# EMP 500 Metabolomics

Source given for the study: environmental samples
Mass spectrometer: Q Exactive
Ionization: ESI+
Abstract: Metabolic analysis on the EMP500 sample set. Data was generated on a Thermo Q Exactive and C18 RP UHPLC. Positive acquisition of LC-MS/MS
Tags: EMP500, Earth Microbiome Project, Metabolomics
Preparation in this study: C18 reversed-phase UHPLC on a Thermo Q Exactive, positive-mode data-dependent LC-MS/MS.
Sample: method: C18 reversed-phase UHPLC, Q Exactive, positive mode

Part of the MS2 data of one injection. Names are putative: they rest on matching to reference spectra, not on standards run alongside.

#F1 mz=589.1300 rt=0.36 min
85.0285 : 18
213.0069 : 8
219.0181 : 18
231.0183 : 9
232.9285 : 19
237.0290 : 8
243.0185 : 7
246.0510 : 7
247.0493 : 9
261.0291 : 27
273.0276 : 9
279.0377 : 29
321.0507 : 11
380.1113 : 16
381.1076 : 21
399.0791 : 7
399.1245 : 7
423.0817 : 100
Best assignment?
Unassigned.

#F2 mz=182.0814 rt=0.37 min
69.0339 : 5
91.0543 : 7 "C7H7+"
113.9638 : 20
119.0493 : 21 "C8H7O+"
123.0442 : 38 "C7H7O2+"
131.9744 : 9
136.0759 : 100 "C8H10NO+"
137.0795 : 4
147.0442 : 19 "C9H7O2+"
154.0351 : 5
159.0133 : 11
165.0549 : 43 "C9H9O3+"
182.0813 : 4 "C9H12NO3+ precursor"
Identity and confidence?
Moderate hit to Tyrosine, c1cc(CC(N)C(=O)O)ccc1O; C9H11NO3 as [M+H]+. The formula is firmer than the structure.

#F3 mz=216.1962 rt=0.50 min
70.0655 : 2 "C4H8N+"
72.0812 : 15 "C4H10N+"
76.0760 : 27 "C3H10NO+"
84.9599 : 3
85.0650 : 3 "C5H9O+"
116.0708 : 20 "C5H10NO2+"
116.1072 : 48 "C6H14NO+"
117.0746 : 2
123.1167 : 2 "C9H15+"
216.1963 : 100 "C12H26NO2+ precursor"
What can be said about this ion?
C12H26NO2+; most likely C12H25NO2 as [M+H]+. No structure assigned.
Chance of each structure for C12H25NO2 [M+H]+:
  0.30 1-(2-hydroxypropyl)-2,2,6,6-tetramethylpiperidin-4-ol, CC(O)CN1C(C)(C)CC(O)CC1(C)C
  0.08 1-(3-hydroxypropyl)-2,2,6,6-tetramethylpiperidin-4-ol, CC1(C)CC(O)CC(C)(C)N1CCCO (in silico)
  0.04 1-(2-methoxyethyl)-2,2,6,6-tetramethylpiperidin-4-ol, COCCN1C(C)(C)CC(O)CC1(C)C
  0.58 not listed

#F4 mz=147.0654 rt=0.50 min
57.0340 : 12 "C3H5O+"
61.0290 : 14 "C2H5O2+"
69.0339 : 100 "C4H5O+"
71.0495 : 16 "C4H7O+"
83.0494 : 32 "C5H7O+"
84.9599 : 23
85.0286 : 43 "C4H5O2+"
87.0441 : 13 "C4H7O2+"
88.9527 : 55
97.0078 : 13
100.1122 : 19
103.0391 : 40 "C4H7O3+"
106.9631 : 14
111.0442 : 17 "C6H7O2+"
123.9649 : 20
124.0150 : 40
128.0194 : 25
147.0654 : 82 "C6H11O4+ precursor"
What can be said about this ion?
Ion formula C6H11O4+; adduct and structure open.

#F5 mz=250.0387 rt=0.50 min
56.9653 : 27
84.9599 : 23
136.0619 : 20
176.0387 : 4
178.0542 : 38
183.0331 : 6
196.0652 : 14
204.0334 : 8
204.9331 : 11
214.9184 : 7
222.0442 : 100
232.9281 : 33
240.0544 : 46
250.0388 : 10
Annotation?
Unknown.

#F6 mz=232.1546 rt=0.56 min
60.0812 : 11 "C3H10N+"
74.0604 : 6 "C3H8NO+"
84.9599 : 21
85.0286 : 100 "C4H5O2+"
102.9705 : 5
158.9276 : 10
173.0812 : 19 "C8H13O4+"
176.9383 : 13
194.9487 : 5
204.9335 : 16
208.9553 : 8
214.9183 : 5
222.9442 : 5
232.1543 : 38 "C11H22NO4+ precursor"
Which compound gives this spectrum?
Lipid: CAR 4:0 (C11H21NO4, [M+H]+).

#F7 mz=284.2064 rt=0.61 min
73.0290 : 15 "C3H5O2+"
89.0598 : 100 "C4H9O2+"
133.0861 : 58 "C6H13O3+"
177.1133 : 6
239.1494 : 51 "C10H23O6+"
What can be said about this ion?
C12H30NO6+; most likely C12H26O6 as [M+NH4]+. No structure assigned.
Chance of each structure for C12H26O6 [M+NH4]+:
  0.54 3,6,9,12,15-Pentaoxaheptadecan-1-ol, CCOCCOCCOCCOCCOCCO
  0.46 not listed

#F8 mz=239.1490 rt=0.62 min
73.0288 : 4 "C3H5O2+"
84.9598 : 11
89.0598 : 100 "C4H9O2+"
133.0861 : 38 "C6H13O3+"
195.1230 : 12 "C8H19O5+"
Identity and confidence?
Ion formula C10H23O6+; adduct and structure open. Possibly formed in the source.

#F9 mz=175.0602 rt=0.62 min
61.0289 : 17 "C2H5O2+"
69.0339 : 100 "C4H5O+"
74.0604 : 76
81.0337 : 19 "C5H5O+"
83.0493 : 82 "C5H7O+"
85.0286 : 34 "C4H5O2+"
87.0442 : 53 "C4H7O2+"
92.9001 : 29
97.0079 : 20
99.0442 : 19 "C5H7O2+"
106.9921 : 30
111.0440 : 31 "C6H7O2+"
125.0027 : 85
129.0548 : 31 "C6H9O3+"
133.9267 : 31
147.0652 : 57 "C6H11O4+"
151.9378 : 83
158.0031 : 22
What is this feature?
Ion formula C7H11O5+; adduct and structure open.
Chance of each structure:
  0.29 O=COC1COC2C(O)COC12 as [M+H]+
  0.06 O=COC(CO)C1OCC(O)C1O as [M+H-H2O]+
  0.03 [2-(3,4-dihydroxyoxolan-2-yl)-2-hydroxyethyl] formate, O=COCC(O)C1OCC(O)C1O as [M+H-H2O]+
  0.62 not listed

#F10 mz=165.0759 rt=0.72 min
55.0548 : 6 "C4H7+"
57.0340 : 22 "C3H5O+"
61.0288 : 19 "C2H5O2+"
69.0338 : 100 "C4H5O+"
71.0495 : 9 "C4H7O+"
81.0337 : 11 "C5H5O+"
83.0493 : 30 "C5H7O+"
85.0285 : 35 "C4H5O2+"
99.0441 : 23 "C5H7O2+"
103.0389 : 9 "C4H7O3+"
111.0443 : 20 "C6H7O2+"
116.9663 : 6
129.0546 : 16 "C6H9O3+"
141.9702 : 21
141.9789 : 32
142.9671 : 7
147.0655 : 17 "C6H11O4+"
165.0764 : 18 "C6H13O5+ precursor"
Identity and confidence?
Ion formula C6H13O5+; adduct and structure open.
Chance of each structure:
  0.30 Mannitol, OCC(O)C(O)C(O)C(O)CO as [M+H-H2O]+
  0.08 1,5-anhydro-glucitol, OCC1OCC(O)C(O)C1O as [M+H]+
  0.04 2-(hydroxymethyl)pentane-1,2,3,4,5-pentol, OCC(O)C(O)C(O)(CO)CO as [M+H-H2O]+
  0.03 OCC(O)C(O)C(O)CC(O)O as [M+H-H2O]+ (in silico)
  0.55 not listed

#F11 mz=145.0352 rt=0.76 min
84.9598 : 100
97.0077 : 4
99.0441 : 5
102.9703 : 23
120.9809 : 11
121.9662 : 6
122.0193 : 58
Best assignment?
Not annotated.

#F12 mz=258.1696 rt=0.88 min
58.0656 : 88 "C3H8N+"
81.0700 : 8 "C6H9+"
84.0809 : 7 "C5H10N+"
123.1167 : 26 "C9H15+"
140.1432 : 6 "C9H18N+"
258.1699 : 100 "C13H24NO4+ precursor"
What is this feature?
C13H24NO4+; most likely C13H23NO4 as [M+H]+. No structure assigned.
Chance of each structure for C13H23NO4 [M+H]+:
  0.39 4-oxo-4-(2,2,6,6-tetramethylpiperidin-4-yl)oxybutanoic acid, CC1(C)CC(OC(=O)CCC(=O)O)CC(C)(C)N1
  0.07 COC(=O)CC(=O)OC1CC(C)(C)NC(C)(C)C1
  0.54 not listed
